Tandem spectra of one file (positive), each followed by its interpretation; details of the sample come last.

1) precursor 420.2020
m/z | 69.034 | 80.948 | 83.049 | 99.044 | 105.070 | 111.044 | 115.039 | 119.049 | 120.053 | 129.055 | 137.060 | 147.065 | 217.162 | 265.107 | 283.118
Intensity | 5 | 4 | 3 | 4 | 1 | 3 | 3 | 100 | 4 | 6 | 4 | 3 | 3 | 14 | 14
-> C22H30NO7+; most likely C22H26O7 as [M+NH4]+. No structure assigned. Class: Benzene and substituted derivatives. (p = 0.98). RT = 3.5 min.
Peaks: 69.034 C4H5O+; 99.044 C5H7O2+; 119.049 C8H7O+; 129.055 C6H9O3+; 137.060 C8H9O2+; 265.107 C14H17O5+; 283.118 C14H19O6+

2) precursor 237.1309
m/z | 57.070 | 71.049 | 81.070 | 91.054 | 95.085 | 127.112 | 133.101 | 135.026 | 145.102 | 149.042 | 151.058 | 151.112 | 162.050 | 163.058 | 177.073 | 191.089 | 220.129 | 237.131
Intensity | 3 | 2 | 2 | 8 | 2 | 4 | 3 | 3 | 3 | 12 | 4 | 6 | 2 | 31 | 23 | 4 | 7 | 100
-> Ion formula C14H21OS+; adduct and structure open. (p = 0.97). RT = 3.6 min.
Peaks: 57.070 C4H9+; 71.049 C4H7O+; 81.070 C6H9+; 91.054 C7H7+; 95.085 C7H11+; 127.112 C8H15O+; 133.101 C10H13+; 135.026 C8H7S+; 145.102 C11H13+ (loss of C3H8OS); 149.042 C9H9S+ (loss of C5H12O); 151.058 C9H11S+ (loss of C5H10O); 151.112 C10H15O+ (loss of C4H6S); 163.058 C10H11S+ (loss of C4H10O); 177.073 C11H13S+ (loss of C3H8O); 191.089 C12H15S+ (loss of C2H6O); 220.129 C14H20S+•; 237.131 C14H21OS+ (precursor)

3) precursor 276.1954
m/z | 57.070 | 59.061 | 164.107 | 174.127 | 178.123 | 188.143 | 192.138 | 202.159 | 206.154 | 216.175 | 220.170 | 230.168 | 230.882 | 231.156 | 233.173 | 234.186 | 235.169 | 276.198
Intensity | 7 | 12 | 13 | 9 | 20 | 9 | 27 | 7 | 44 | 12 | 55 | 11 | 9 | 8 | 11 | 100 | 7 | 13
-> Ion formula C17H26NO2+; adduct and structure open. (p = 0.99). RT = 3.6 min.
Peaks: 57.070 C4H9+; 164.107 C10H14NO+; 174.127 C12H16N+; 178.123 C11H16NO+ (loss of C6H10O); 188.143 C13H18N+ (loss of C4H8O2); 192.138 C12H18NO+ (loss of C5H8O); 202.159 C14H20N+ (loss of C3H6O2); 206.154 C13H20NO+ (loss of C4H6O); 216.175 C15H22N+ (loss of C2H4O2); 220.170 C14H22NO+ (loss of C3H4O); 230.168 C16H22O+•; 234.186 C15H24NO+ (loss of C2H2O); 235.169 C15H23O2+ (loss of C2H3N); 276.198 C17H26NO2+ (precursor)

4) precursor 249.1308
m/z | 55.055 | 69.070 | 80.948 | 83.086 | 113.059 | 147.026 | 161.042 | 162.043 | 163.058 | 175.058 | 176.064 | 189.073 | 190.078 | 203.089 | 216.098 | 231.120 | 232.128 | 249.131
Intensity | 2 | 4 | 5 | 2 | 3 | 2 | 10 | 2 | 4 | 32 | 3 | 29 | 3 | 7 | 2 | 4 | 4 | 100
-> Ion formula C15H21OS+; adduct and structure open. (p = 0.99). RT = 3.6 min.
Peaks: 55.055 C4H7+; 69.070 C5H9+; 83.086 C6H11+; 147.026 C9H7S+; 161.042 C10H9S+ (loss of C5H12O); 163.058 C10H11S+ (loss of C5H10O); 175.058 C11H11S+ (loss of C4H10O); 189.073 C12H13S+ (loss of C3H8O); 203.089 C13H15S+ (loss of C2H6O); 231.120 C15H19S+ (loss of H2O); 232.128 C15H20S+•; 249.131 C15H21OS+ (precursor)

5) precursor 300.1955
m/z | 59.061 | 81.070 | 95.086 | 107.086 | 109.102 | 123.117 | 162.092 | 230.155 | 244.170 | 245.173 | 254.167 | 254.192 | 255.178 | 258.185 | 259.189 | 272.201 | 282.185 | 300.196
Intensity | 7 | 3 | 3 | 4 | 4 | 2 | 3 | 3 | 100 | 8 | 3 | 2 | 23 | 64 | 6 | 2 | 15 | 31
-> C19H26NO2+; most likely C19H25NO2 as [M+H]+. No structure assigned. (p = 0.82). RT = 3.7 min.
Peaks: 107.086 C8H11+; 109.102 C8H13+; 244.170 C16H22NO+ (loss of C3H4O); 258.185 C17H24NO+ (loss of C2H2O); 282.185 C19H24NO+ (loss of H2O); 300.196 C19H26NO2+ (precursor)

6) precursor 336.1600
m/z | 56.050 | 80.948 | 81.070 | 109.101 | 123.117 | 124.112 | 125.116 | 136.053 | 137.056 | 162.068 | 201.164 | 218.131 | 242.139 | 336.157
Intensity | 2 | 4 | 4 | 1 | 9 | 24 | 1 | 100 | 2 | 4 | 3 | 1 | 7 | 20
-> The ion is best explained as C21H22NO3+. RT = 3.8 min.
Peaks: 81.070 C6H9+; 123.117 C9H15+; 124.112 C8H14N+; 136.053 C8H8O2+•; 336.157 C21H22NO3+ (precursor)

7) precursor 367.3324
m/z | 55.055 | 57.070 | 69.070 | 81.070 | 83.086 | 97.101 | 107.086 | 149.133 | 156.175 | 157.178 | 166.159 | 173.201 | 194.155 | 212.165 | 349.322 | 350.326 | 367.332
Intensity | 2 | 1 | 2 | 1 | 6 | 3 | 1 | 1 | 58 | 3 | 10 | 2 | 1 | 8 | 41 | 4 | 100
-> Ion formula C22H43N2O2+; adduct and structure open. (p = 1.00). RT = 3.8 min.
Peaks: 83.086 C6H11+; 97.101 C7H13+; 156.175 C10H22N+; 166.159 C11H20N+; 212.165 C12H22NO2+; 349.322 C22H41N2O+ (loss of H2O); 367.332 C22H43N2O2+ (precursor)

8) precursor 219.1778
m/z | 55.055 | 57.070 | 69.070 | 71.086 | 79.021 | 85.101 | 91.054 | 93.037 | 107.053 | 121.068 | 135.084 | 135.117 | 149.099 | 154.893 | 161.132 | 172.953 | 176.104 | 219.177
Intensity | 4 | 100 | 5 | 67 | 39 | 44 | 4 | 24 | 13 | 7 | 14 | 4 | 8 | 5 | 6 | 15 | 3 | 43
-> C12H27OS+; most likely C12H26OS as [M+H]+. No structure assigned. (p = 0.97). RT = 4.0 min.
Peaks: 57.070 C4H9+; 69.070 C5H9+; 71.086 C5H11+; 79.021 C2H7OS+; 85.101 C6H13+; 93.037 C3H9OS+; 107.053 C4H11OS+; 121.068 C5H13OS+ (loss of C7H14); 135.084 C6H15OS+ (loss of C6H12); 149.099 C7H17OS+ (loss of C5H10); 219.177 C12H27OS+ (precursor)

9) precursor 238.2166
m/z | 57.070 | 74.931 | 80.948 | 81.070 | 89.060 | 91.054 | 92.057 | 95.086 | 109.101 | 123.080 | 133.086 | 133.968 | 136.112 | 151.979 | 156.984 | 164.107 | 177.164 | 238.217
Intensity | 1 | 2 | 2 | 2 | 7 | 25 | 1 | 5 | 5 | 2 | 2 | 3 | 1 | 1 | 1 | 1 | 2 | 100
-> Ion formula C15H28NO+; adduct and structure open. (p = 0.98). RT = 4.1 min.
Peaks: 57.070 C4H9+; 81.070 C6H9+; 91.054 C7H7+; 95.086 C7H11+; 109.101 C8H13+; 123.080 C8H11O+; 136.112 C9H14N+; 177.164 C13H21+ (loss of C2H7NO); 238.217 C15H28NO+ (precursor)

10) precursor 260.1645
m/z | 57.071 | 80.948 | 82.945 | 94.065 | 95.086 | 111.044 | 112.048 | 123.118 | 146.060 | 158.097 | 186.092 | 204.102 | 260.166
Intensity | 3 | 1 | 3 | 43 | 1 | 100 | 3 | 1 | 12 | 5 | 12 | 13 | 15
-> C16H22NO2+; most likely C16H21NO2 as [M+H]+. No structure assigned. Class: Benzene and substituted derivatives. (p = 0.88). RT = 4.2 min.
Peaks: 94.065 C6H8N+; 111.044 C6H7O2+; 146.060 C9H8NO+; 158.097 C11H12N+; 186.092 C12H12NO+ (loss of C4H10O); 204.102 C12H14NO2+ (loss of C4H8); 260.166 C16H22NO2+ (precursor)

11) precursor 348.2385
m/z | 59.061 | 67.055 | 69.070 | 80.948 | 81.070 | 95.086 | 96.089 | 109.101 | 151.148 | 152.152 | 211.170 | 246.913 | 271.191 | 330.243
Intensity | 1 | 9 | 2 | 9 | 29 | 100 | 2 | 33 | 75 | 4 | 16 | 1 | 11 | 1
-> C17H34NO6+; most likely C17H30O6 as [M+NH4]+. No structure assigned. (p = 0.99). RT = 4.3 min.
Chance of each structure for C17H30O6 [M+NH4]+: (3,7-diacetyloxy-2,8-dimethylnonan-5-yl) acetate, CC(=O)OC(CC(OC(C)=O)C(C)C)CC(OC(C)=O)C(C)C (11%); 2,2-bis(acetyloxymethyl)nonyl acetate, CCCCCCCC(COC(C)=O)(COC(C)=O)COC(C)=O (4%); none of these (85%)
Peaks: 67.055 C5H7+; 81.070 C6H9+; 95.086 C7H11+; 109.101 C8H13+; 151.148 C11H19+; 211.170 C13H23O2+; 271.191 C15H27O4+ (loss of C2H7NO2)

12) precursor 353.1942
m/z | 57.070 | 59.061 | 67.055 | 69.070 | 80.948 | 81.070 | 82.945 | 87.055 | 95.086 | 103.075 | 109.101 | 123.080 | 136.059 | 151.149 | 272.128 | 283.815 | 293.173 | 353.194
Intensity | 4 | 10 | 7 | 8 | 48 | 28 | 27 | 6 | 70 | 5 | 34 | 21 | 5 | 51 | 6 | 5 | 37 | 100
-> C17H30NaO6+; most likely C17H30O6 as [M+Na]+. No structure assigned. (p = 0.95). RT = 4.3 min.
Peaks: 57.070 C4H9+; 67.055 C5H7+; 69.070 C5H9+; 81.070 C6H9+; 95.086 C7H11+; 103.075 C5H11O2+; 109.101 C8H13+; 123.080 C8H11O+; 151.149 C11H19+; 293.173 C15H26NaO4+ (loss of C2H4O2); 353.194 C17H30NaO6+ (precursor)

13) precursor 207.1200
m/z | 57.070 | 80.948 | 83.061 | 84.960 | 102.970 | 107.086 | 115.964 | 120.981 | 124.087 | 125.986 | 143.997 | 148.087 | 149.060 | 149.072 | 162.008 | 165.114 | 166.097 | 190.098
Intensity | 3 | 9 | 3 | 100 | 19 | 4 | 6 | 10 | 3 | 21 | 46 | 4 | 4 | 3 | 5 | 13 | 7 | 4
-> Unknown. RT = 4.5 min

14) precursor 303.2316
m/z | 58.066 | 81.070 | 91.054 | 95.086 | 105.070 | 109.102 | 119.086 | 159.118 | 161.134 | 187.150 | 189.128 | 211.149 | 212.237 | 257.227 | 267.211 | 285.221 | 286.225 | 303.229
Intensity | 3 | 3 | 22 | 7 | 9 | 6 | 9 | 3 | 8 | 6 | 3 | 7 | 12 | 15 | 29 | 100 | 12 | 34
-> Ion formula C20H31O2+; adduct and structure open. (p = 1.00). RT = 4.6 min.
Peaks: 91.054 C7H7+; 95.086 C7H11+; 105.070 C8H9+; 109.102 C8H13+; 119.086 C9H11+; 161.134 C12H17+; 257.227 C19H29+ (loss of CH2O2); 267.211 C20H27+ (loss of 2 H2O); 285.221 C20H29O+ (loss of H2O); 303.229 C20H31O2+ (precursor)

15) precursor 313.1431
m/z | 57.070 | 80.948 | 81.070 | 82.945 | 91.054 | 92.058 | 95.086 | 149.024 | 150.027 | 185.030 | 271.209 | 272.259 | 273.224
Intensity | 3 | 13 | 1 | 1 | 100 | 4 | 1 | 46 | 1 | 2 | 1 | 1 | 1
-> Benzyl butyl phthalate, CCCCOC(=O)c1ccccc1C(=O)OCc1ccccc1 or a close isomer (C19H20O4, [M+H]+). (p = 0.93). RT = 4.6 min.
Chance of each structure for C19H20O4 [M+H]+: Benzyl butyl phthalate, CCCCOC(=O)c1ccccc1C(=O)OCc1ccccc1 (93%); none of these (7%)
Peaks: 91.054 C7H7+; 149.024 C8H5O3+

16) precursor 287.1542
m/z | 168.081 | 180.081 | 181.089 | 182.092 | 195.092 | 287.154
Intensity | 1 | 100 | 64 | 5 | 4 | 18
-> C20H19N2+; most likely C20H18N2 as [M+H]+. No structure assigned. (p = 0.72). RT = 4.7 min.
Peaks: 180.081 C13H10N+; 181.089 C13H11N+•; 287.154 C20H19N2+ (precursor)

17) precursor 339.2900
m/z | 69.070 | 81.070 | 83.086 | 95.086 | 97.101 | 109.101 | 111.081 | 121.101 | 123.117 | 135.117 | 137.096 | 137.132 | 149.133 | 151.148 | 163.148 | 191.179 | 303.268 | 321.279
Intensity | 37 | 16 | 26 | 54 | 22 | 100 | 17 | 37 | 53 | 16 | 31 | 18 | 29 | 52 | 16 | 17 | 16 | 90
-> Level 3: related to FA 18:2, with +C3H6O (+58.0419 Da). (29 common, 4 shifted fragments) Likely C21H38O3, observed as [M+H]+. The formula is firmer than the structure. RT = 4.9 min.
Peaks: 69.070 C5H9+; 81.070 C6H9+; 83.086 C6H11+; 95.086 C7H11+; 97.101 C7H13+; 109.101 C8H13+; 111.081 C7H11O+; 121.101 C9H13+; 123.117 C9H15+; 135.117 C10H15+; 137.096 C9H13O+; 137.132 C10H17+; 149.133 C11H17+; 151.148 C11H19+; 163.148 C12H19+; 303.268 C21H35O+ (loss of 2 H2O); 321.279 C21H37O2+ (loss of H2O)

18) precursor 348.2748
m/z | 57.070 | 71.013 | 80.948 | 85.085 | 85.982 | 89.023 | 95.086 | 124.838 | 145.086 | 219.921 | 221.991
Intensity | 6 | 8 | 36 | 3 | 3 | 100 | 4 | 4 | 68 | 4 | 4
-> C18H38NO5+; most likely C18H34O5 as [M+NH4]+. No structure assigned. (p = 0.91). RT = 5.0 min.
Peaks: 57.070 C4H9+; 71.013 C3H3O2+; 89.023 C3H5O3+; 95.086 C7H11+; 145.086 C7H13O3+

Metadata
Source given for the study: environmental samples
Instrument: Q Exactive
Preparation in this study: C18 reversed-phase UHPLC on a Thermo Q Exactive, positive-mode data-dependent LC-MS/MS.
Study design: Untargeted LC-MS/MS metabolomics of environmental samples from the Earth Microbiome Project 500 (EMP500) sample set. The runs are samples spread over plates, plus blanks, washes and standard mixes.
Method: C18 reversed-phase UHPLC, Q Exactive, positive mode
Title: EMP 500 Metabolomics
